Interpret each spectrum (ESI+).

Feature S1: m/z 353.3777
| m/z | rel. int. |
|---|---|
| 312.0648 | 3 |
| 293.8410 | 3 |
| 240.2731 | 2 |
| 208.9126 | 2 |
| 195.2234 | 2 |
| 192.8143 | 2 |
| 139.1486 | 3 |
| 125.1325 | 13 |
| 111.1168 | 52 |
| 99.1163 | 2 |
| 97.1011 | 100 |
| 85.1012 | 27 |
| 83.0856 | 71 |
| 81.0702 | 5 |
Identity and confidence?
Assigned ions: 111.1168 C8H15+, 97.1011 C7H13+, 85.1012 C6H13+, 83.0856 C6H11+. The ion is C24H49O+. Class: Fatty Acyls. Confidence 0.97. Elutes at 9.2 min.

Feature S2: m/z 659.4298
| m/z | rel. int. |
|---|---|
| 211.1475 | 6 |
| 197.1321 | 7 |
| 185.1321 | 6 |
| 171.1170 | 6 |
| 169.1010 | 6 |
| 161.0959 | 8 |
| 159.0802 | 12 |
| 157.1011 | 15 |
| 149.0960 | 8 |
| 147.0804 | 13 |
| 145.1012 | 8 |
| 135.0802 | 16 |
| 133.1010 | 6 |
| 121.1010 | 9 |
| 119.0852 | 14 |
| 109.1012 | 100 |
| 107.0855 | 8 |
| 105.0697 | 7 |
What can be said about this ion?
Neutral formula C42H58O6 ([M+H]+); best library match Fucoxanthin, SMILES CC(=O)OC1CC(C)(C)C(=C=CC(C)=CC=CC(C)=CC=CC=C(C)C=CC=C(C)C(=O)CC23OC2(C)CC(O)CC3(C)C)C(C)(O)C1. (Lipids and lipid-like molecules / Prenol lipids). Elutes at 7.8 min.

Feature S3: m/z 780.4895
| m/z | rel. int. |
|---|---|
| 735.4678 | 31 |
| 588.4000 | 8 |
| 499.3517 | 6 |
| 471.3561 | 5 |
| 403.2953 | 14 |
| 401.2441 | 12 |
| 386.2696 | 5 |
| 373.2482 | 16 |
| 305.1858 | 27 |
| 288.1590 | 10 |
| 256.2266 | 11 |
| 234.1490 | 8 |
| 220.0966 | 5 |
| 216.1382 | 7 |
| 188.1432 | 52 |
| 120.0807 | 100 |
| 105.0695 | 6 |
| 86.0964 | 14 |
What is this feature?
C43H66N5O8+; most likely C43H62N4O8 as [M+NH4]+. No structure assigned. Class: Peptidomimetics. Confidence 0.96. Elutes at 7.5 min.

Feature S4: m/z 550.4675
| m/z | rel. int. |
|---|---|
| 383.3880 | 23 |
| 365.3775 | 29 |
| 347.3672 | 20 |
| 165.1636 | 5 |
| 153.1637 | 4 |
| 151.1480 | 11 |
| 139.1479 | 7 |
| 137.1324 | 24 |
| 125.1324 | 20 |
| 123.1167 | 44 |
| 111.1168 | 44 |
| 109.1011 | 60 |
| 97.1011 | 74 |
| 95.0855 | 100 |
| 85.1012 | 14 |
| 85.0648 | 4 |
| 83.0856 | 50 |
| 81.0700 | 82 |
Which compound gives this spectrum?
Peaks explained: 109.1011 C8H13+, 97.1011 C7H13+, 95.0855 C7H11+, 81.0700 C6H9+. C30H64NO7+; most likely C30H60O7 as [M+NH4]+. No structure assigned. Class: Fatty Acyls. Confidence 0.97. Elutes at 8.6 min.

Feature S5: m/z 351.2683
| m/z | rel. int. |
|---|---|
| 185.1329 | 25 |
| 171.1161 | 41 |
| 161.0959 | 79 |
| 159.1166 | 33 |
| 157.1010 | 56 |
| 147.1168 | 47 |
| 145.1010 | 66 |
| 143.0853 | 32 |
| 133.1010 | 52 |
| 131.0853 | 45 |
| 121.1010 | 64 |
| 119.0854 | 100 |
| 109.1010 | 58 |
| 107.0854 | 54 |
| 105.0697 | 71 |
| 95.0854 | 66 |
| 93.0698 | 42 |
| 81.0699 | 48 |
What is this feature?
Fragments: 161.0959 C11H13O+, 145.1010 C11H13+, 121.1010 C9H13+, 119.0854 C9H11+, 105.0697 C8H9+, 95.0854 C7H11+. The ion is C25H35O+. Class: Prenol lipids. Confidence 1.00. Elutes at 9.1 min.

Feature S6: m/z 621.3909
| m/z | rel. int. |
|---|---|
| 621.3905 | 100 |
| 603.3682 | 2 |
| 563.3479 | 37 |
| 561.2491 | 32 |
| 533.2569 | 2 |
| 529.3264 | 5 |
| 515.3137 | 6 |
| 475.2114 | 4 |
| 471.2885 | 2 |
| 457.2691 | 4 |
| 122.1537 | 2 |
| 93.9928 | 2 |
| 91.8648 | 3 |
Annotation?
No annotation. Elutes at 7.8 min.

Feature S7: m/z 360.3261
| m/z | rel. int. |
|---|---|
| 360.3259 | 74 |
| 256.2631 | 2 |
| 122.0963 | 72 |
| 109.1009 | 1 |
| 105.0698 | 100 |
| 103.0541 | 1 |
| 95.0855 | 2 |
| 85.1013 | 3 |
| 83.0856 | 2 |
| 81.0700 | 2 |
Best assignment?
C24H42NO+; most likely C24H41NO as [M+H]+. No structure assigned. Class: Fatty Acyls. Confidence 1.00. Elutes at 8.4 min.
Ranked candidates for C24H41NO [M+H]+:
- C16 0 N-Acyl 2-phenylethylamine, CCCCCCCCCCCCCCCC(=O)NCCc1ccccc1 0.30
- something else 0.70

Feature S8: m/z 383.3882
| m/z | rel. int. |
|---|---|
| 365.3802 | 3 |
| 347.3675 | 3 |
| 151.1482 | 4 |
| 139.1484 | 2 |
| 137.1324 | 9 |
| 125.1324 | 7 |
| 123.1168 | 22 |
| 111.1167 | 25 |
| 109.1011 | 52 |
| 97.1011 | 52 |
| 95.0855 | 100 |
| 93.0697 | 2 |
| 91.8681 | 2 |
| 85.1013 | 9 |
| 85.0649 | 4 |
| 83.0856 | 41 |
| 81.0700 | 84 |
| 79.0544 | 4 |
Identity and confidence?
Assigned ions: 109.1011 C8H13+, 97.1011 C7H13+, 95.0855 C7H11+, 81.0700 C6H9+. The ion is C25H51O2+. Confidence 0.99. Elutes at 7.9 min.

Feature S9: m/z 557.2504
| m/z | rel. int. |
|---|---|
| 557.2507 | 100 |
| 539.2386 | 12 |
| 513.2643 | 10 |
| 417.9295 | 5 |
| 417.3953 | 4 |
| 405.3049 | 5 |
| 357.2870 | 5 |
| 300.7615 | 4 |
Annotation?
Not annotated. Elutes at 7.8 min.

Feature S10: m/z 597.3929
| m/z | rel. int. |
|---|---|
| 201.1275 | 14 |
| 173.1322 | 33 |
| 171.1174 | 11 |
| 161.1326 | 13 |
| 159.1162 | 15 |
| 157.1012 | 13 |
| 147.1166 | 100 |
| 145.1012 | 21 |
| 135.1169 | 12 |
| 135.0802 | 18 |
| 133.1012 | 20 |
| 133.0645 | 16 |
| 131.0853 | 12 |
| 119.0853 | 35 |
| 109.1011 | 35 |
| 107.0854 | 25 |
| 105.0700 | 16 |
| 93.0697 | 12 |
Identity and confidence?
Assigned ions: 147.1166 C11H15+, 119.0853 C9H11+. The ion is C40H53O4+. Class: Prenol lipids. Confidence 1.00. Elutes at 8.1 min.

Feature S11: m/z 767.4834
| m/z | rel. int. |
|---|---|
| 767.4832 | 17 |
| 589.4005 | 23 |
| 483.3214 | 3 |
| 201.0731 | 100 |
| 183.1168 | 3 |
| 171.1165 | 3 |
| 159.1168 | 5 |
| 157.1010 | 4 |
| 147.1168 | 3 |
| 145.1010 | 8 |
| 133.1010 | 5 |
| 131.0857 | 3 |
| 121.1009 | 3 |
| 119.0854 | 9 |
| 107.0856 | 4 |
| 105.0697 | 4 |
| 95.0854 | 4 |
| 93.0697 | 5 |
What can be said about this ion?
Peaks explained: 589.4005 C40H54NaO2+, 201.0731 C7H14NaO5+, 159.1168 C12H15+, 145.1010 C11H13+, 133.1010 C10H13+, 119.0854 C9H11+. C47H68NaO7+; most likely C47H68O7 as [M+Na]+. No structure assigned. Confidence 0.93. Elutes at 7.5 min.

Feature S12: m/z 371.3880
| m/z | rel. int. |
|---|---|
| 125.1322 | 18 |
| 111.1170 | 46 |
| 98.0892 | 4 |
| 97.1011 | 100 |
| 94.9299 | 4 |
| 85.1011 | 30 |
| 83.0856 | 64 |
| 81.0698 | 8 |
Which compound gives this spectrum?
Main product ions: 125.1322 C9H17+, 111.1170 C8H15+, 97.1011 C7H13+, 85.1011 C6H13+, 83.0856 C6H11+, 81.0698 C6H9+. C24H51O2+; most likely C24H50O2 as [M+H]+. No structure assigned. Class: Fatty Acyls. Confidence 0.93. Elutes at 9.2 min.
Ranked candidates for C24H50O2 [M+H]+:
- tetracosane-1,14-diol, CCCCCCCCCCC(O)CCCCCCCCCCCCCO 0.12
- tetracosane-1,15-diol, CCCCCCCCCC(O)CCCCCCCCCCCCCCO 0.09
- tetracosane-1,12-diol, CCCCCCCCCCCCC(O)CCCCCCCCCCCO 0.08
- 1,24-Tetracosanediol, OCCCCCCCCCCCCCCCCCCCCCCCCO 0.05
- CCCCCCCCCCCC(O)CCCCCCCCCCCCO (in silico) 0.04
- something else 0.62

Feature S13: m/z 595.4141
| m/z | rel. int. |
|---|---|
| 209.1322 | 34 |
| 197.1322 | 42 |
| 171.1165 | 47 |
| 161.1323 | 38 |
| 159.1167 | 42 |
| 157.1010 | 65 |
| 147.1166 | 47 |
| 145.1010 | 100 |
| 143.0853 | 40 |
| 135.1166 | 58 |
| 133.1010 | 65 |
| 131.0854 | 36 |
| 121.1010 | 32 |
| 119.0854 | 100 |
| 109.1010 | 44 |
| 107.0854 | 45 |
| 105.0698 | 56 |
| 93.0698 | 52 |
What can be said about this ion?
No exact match. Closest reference: Astaxanthin, CC(C=CC=C(C)C=CC1C(C)C(=O)C(=O)CC1(C)C)=CC=CC=C(C)C=CC=C(C)C=CC1C(C)C(=O)C(=O)CC1(C)C ([M+H]+ 597.3938), shifted by -1.9793 (+CH2 -O). Formula C41H54O3, [M+H]+. The link is tentative. Elutes at 7.0 min.

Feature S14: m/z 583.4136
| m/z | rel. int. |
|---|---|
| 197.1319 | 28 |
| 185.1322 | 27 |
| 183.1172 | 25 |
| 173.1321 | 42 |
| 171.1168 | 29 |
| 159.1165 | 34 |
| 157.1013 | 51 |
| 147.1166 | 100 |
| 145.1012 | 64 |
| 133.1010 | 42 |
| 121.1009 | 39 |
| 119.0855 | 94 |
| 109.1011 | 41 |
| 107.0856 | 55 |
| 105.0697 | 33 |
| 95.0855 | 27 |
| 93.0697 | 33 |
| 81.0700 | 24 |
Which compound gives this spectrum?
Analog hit: Astaxanthin | CC(C=CC=C(C)C=CC1C(C)C(=O)C(=O)CC1(C)C)=CC=CC=C(C)C=CC=C(C)C=CC1C(C)C(=O)C(=O)CC1(C)C | [M+H]+ | delta -13.9793 | +H2 -O. So [M+H]+ of C40H54O3. Likely change: a carbonyl reduced to CH2. The formula is firmer than the structure. Elutes at 8.6 min.

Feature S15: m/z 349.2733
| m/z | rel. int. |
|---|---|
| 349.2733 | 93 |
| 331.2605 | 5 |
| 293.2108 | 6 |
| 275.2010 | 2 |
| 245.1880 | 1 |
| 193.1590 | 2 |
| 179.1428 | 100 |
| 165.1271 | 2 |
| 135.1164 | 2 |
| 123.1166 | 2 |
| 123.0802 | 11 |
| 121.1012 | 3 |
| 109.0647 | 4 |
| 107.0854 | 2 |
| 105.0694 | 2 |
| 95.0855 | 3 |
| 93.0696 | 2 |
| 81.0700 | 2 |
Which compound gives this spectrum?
Peaks explained: 293.2108 C18H29O3+, 179.1428 C12H19O+, 123.0802 C8H11O+. The ion is C22H37O3+. Confidence 1.00. Elutes at 7.1 min.

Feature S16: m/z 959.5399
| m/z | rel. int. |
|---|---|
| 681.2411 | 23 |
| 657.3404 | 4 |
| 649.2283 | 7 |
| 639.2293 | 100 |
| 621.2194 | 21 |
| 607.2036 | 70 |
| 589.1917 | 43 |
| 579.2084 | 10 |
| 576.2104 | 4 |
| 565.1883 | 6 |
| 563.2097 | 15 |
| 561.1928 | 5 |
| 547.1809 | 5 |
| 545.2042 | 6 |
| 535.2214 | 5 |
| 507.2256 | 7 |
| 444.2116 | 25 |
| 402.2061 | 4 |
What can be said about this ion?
Unknown. Elutes at 9.0 min.

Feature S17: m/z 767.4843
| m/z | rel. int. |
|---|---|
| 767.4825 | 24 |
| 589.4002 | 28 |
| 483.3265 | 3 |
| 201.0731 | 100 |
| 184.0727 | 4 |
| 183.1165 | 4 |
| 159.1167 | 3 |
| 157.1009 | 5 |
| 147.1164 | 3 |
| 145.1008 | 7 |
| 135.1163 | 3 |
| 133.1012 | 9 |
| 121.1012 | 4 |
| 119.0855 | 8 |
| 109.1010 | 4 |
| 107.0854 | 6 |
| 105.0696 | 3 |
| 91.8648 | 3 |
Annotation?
C47H68NaO7+; most likely C47H68O7 as [M+Na]+. No structure assigned. Class: Prenol lipids. Confidence 0.92. Elutes at 8.5 min.

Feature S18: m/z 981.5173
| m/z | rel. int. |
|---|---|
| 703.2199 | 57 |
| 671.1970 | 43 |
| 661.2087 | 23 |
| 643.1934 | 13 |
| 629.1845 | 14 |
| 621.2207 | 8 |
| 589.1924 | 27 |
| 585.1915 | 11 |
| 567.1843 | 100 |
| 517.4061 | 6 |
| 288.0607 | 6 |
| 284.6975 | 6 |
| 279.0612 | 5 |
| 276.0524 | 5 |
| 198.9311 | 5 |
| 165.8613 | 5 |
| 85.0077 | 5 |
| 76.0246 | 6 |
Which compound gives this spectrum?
Unassigned. Elutes at 9.0 min.

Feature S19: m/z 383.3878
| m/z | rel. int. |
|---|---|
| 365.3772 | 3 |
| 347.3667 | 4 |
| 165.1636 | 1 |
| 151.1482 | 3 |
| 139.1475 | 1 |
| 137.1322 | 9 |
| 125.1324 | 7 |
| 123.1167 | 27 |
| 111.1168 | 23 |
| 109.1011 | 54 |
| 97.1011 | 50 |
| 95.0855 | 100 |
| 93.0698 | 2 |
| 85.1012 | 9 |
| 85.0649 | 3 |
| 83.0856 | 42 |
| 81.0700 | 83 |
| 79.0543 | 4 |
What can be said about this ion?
The ion is C25H51O2+. Confidence 0.99. Elutes at 8.6 min.

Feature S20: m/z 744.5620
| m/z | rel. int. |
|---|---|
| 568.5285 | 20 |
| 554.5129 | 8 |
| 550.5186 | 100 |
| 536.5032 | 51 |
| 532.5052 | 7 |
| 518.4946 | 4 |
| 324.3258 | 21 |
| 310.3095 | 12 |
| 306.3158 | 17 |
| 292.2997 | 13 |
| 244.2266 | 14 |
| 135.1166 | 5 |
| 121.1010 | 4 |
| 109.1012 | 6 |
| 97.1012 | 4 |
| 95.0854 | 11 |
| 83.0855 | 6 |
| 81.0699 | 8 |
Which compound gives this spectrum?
Assigned ions: 568.5285 C35H70NO4+, 550.5186 C35H68NO3+, 536.5032 C34H66NO3+, 324.3258 C21H42NO+, 306.3158 C21H40N+, 244.2266 C14H30NO2+. C41H78NO10+; most likely C41H77NO10 as [M+H]+. No structure assigned. Class: Sphingolipids. Confidence 0.90. Elutes at 9.2 min.
Ranked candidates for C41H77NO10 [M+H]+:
- CCCCCCCCCCCCC(O)C(=O)NC(COC1OC(C(=O)O)C(O)C(O)C1O)C(O)CCCCCCCCCC1CC1CCCCCC 0.50
- something else 0.50

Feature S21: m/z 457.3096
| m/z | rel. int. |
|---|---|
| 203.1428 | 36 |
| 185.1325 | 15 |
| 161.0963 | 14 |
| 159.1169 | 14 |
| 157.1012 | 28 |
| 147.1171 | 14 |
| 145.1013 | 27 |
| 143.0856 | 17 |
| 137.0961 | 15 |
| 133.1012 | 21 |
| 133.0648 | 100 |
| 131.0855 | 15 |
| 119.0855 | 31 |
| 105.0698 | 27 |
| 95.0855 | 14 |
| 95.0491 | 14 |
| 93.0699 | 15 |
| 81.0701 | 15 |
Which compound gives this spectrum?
The ion is C32H41O2+. Confidence 0.94. Elutes at 8.2 min.

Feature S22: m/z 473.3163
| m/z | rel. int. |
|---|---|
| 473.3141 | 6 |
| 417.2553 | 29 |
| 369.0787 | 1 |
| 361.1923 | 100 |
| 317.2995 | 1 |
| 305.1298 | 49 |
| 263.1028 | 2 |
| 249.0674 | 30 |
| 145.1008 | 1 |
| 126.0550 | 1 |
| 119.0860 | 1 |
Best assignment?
C29H46O3P+; most likely C29H45O3P as [M+H]+. No structure assigned. Class: Benzene and substituted derivatives. Confidence 0.92. Elutes at 9.1 min.
Ranked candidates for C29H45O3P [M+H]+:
- CC(C)(C)c1ccc(OP(C)(=O)Oc2ccc(C(C)(C)C)cc2C(C)(C)C)c(C(C)(C)C)c1 0.25
- bis(2,4-ditert-butylphenyl) methyl phosphite, COP(Oc1ccc(C(C)(C)C)cc1C(C)(C)C)Oc1ccc(C(C)(C)C)cc1C(C)(C)C 0.14
- Cc1cc(C(C)(C)C)c(OP(O)Oc2ccc(C(C)(C)C)cc2C(C)(C)C)c(C(C)(C)C)c1 0.11
- something else 0.50

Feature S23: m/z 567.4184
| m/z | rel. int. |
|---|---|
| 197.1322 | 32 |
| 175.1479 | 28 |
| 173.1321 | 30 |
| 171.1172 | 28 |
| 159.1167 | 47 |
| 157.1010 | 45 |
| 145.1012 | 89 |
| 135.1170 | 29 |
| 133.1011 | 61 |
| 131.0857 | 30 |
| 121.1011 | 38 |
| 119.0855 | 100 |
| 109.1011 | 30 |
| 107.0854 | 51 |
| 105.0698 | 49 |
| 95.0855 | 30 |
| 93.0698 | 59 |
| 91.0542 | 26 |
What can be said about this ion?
The ion is C40H55O2+. Class: Prenol lipids. Confidence 1.00. Elutes at 7.8 min.

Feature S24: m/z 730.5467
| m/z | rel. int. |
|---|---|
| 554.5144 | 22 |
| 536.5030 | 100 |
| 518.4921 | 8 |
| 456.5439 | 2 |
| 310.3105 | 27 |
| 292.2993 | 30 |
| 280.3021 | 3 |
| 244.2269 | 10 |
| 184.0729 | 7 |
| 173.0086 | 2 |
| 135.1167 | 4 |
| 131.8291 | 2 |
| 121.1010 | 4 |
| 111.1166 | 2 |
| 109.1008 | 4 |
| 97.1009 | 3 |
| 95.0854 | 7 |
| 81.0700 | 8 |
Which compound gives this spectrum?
C40H76NO10+; most likely C40H75NO10 as [M+H]+. No structure assigned. Confidence 0.97. Elutes at 8.9 min.
Ranked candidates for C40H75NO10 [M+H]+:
- CCCCCCC=CCCCCCCCCCC(O)C(COC1OC(C(=O)O)C(O)C(O)C1O)NC(=O)C(O)CCCCCCCCCCCC 0.45
- something else 0.55

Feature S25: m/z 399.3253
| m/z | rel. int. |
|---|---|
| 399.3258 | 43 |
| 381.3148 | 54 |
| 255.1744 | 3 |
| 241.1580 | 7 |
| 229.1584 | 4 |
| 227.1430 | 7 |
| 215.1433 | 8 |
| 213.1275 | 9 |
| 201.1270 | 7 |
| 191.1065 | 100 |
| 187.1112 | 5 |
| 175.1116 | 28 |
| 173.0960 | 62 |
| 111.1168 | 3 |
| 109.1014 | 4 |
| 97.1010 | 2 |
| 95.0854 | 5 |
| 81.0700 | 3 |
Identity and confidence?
C27H43O2+; most likely C27H42O2 as [M+H]+. No structure assigned. Class: Steroids and steroid derivatives. Confidence 0.91. Elutes at 7.6 min.
Ranked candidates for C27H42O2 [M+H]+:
- CC(C)CCCC(C)C1CCC2C3=C(CCC21C)C1(C)CCC(O)CC1=CC3=O 0.44
- CC1=C(C=CC2=CCCC3(C)C2CCC3C(C)CCCC(C)C)CC(O)CC1=O 0.06
- something else 0.50

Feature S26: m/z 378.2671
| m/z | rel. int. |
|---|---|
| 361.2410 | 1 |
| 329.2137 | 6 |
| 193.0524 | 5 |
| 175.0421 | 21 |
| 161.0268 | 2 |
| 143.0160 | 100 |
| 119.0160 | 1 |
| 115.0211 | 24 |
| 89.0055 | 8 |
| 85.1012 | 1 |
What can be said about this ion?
Fragments: 175.0421 C7H11O3S+, 143.0160 C6H7O2S+, 115.0211 C5H7OS+. The ion is C19H40NO4S+. Class: Carboxylic acids and derivatives. Confidence 0.97. Elutes at 7.9 min.

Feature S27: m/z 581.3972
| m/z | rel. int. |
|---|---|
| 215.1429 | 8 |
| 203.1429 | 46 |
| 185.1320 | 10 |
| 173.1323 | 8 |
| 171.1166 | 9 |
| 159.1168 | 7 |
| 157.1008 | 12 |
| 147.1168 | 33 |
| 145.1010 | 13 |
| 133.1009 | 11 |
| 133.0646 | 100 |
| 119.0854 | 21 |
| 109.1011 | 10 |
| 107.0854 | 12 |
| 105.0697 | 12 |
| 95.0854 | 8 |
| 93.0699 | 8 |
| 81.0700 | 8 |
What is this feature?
The ion is C40H53O3+. Class: Prenol lipids. Confidence 0.96. Elutes at 9.1 min.

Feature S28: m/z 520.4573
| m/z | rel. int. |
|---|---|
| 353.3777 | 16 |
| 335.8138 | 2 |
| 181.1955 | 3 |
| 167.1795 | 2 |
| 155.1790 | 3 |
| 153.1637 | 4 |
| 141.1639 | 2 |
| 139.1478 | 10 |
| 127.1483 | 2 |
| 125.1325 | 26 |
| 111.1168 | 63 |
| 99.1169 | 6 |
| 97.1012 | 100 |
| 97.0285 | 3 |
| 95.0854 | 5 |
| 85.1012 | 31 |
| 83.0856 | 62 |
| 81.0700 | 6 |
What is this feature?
Main product ions: 353.3777 C24H49O+, 125.1325 C9H17+, 111.1168 C8H15+, 97.1012 C7H13+, 85.1012 C6H13+, 83.0856 C6H11+. C29H62NO6+; most likely C29H58O6 as [M+NH4]+. No structure assigned. Confidence 0.94. Elutes at 9.2 min.

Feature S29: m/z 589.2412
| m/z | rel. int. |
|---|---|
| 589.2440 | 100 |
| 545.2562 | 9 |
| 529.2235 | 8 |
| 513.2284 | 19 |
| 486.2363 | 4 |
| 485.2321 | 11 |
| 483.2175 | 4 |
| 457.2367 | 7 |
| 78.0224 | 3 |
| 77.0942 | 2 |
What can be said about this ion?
Unknown. Elutes at 7.8 min.

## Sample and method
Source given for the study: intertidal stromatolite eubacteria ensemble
Mass spectrometer: Q Exactive
Preparation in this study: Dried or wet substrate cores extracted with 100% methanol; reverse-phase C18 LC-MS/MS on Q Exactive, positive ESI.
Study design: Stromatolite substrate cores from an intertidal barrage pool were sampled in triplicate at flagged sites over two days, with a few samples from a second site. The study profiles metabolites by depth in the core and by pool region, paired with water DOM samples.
Setting: Middle of pool
Time: day 2
Core depth: middle
Method: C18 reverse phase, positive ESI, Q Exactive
Extract: methanol (100%)
Material: stromatolite substrate core
Title: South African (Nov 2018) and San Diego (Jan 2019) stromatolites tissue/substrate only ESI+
